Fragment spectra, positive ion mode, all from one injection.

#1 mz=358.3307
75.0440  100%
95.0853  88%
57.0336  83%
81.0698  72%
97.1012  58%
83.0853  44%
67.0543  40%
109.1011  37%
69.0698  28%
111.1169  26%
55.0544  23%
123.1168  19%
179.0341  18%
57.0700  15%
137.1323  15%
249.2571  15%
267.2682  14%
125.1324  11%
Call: C21H44NO3+; most likely C21H40O3 as [M+NH4]+. No structure assigned. (p = 0.92). RT 8.1 min.
Annotated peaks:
  55.0544: C4H7+
  57.0336: C3H5O+
  57.0700: C4H9+
  67.0543: C5H7+
  69.0698: C5H9+
  75.0440: C3H7O2+
  81.0698: C6H9+
  83.0853: C6H11+
  95.0853: C7H11+
  97.1012: C7H13+
  109.1011: C8H13+
  111.1169: C8H15+
  123.1168: C9H15+
  125.1324: C9H17+
  137.1323: C10H17+
  249.2571: C18H33+ loss of C3H11NO3
  267.2682: C18H35O+ loss of C3H9NO2

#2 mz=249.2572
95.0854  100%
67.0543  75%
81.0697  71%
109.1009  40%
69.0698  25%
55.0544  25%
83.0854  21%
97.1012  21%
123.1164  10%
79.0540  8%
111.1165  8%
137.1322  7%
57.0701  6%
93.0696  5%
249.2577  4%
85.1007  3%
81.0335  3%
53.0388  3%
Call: Composition C18H33+; not identified further. (p = 1.00). RT 8.2 min.
Annotated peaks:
  55.0544: C4H7+ loss of C14H26
  57.0701: C4H9+ loss of C14H24
  67.0543: C5H7+ loss of C13H26
  69.0698: C5H9+ loss of C13H24
  79.0540: C6H7+ loss of C12H26
  81.0697: C6H9+ loss of C12H24
  83.0854: C6H11+ loss of C12H22
  93.0696: C7H9+ loss of C11H24
  95.0854: C7H11+ loss of C11H22
  97.1012: C7H13+ loss of C11H20
  109.1009: C8H13+ loss of C10H20
  111.1165: C8H15+ loss of C10H18
  123.1164: C9H15+ loss of C9H18
  137.1322: C10H17+ loss of C8H16
  249.2577: C18H33+ (precursor)

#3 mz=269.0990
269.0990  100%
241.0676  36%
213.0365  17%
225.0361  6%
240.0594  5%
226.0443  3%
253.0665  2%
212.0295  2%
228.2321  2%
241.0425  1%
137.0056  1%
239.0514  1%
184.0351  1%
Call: Best structure, with high confidence: 2,4-Diethyl-thioxanthen-9-one, CCc1cc(CC)c2sc3ccccc3c(=O)c2c1 (C17H16OS, [M+H]+). Likely class: Benzothiophenes. (p = 0.96). RT 8.2 min.
Chance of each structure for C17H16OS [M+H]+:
  2,4-Diethyl-thioxanthen-9-one, CCc1cc(CC)c2sc3ccccc3c(=O)c2c1: 96%
  something else: 4%
Annotated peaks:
  213.0365: C13H9OS+ loss of C4H8
  225.0361: C14H9OS+ loss of C3H8
  240.0594: C15H12OS+•
  241.0676: C15H13OS+ loss of C2H4
  269.0990: C17H17OS+ (precursor)

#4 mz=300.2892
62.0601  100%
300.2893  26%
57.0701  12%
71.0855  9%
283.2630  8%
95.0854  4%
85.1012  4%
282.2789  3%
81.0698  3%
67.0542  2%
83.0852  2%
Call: C18H37NO2, seen as [M+H]+. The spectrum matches Palmitoylethanolamide, CCCCCCCCCCCCCCCC(=O)NCCO (MSI level 2). The spectrum does not place double bonds or branches. Belongs to Organic acids and derivatives / Carboximidic acids and derivatives. RT 8.2 min.
Annotated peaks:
  57.0701: C4H9+
  62.0601: C2H8NO+
  67.0542: C5H7+
  71.0855: C5H11+
  81.0698: C6H9+
  83.0852: C6H11+
  85.1012: C6H13+
  95.0854: C7H11+
  282.2789: C18H36NO+ loss of H2O
  283.2630: C18H35O2+ loss of NH3
  300.2893: C18H38NO2+ (precursor)

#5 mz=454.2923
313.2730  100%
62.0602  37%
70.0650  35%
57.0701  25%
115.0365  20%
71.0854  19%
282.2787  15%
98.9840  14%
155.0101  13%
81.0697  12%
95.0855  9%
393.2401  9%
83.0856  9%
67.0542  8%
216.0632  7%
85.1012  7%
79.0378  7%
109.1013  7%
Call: [M+H]+ of LPE 16:0, C21H44NO7P (rule-based lipid annotation). The spectrum gives chain length, not branching or attachment site. RT 8.2 min.
Annotated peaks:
  57.0701: C4H9+
  62.0602: C2H8NO+
  67.0542: C5H7+
  70.0650: C4H8N+
  71.0854: C5H11+
  81.0697: C6H9+
  83.0856: C6H11+
  85.1012: C6H13+
  95.0855: C7H11+
  98.9840: H4O4P+
  109.1013: C8H13+
  155.0101: C3H8O5P+
  216.0632: C5H15NO6P+
  282.2787: C18H36NO+ loss of C3H9O6P
  313.2730: C19H37O3+ loss of C2H8NO4P
  393.2401: C19H38O6P+ loss of C2H7NO

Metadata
Species: Mus musculus
Acquired on: Q Exactive
Study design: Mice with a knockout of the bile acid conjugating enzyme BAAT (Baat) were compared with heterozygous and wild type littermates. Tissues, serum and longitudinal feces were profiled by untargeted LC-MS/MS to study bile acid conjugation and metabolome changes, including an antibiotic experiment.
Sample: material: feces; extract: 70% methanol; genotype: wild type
Project: BAAT knockout mouse metabolome
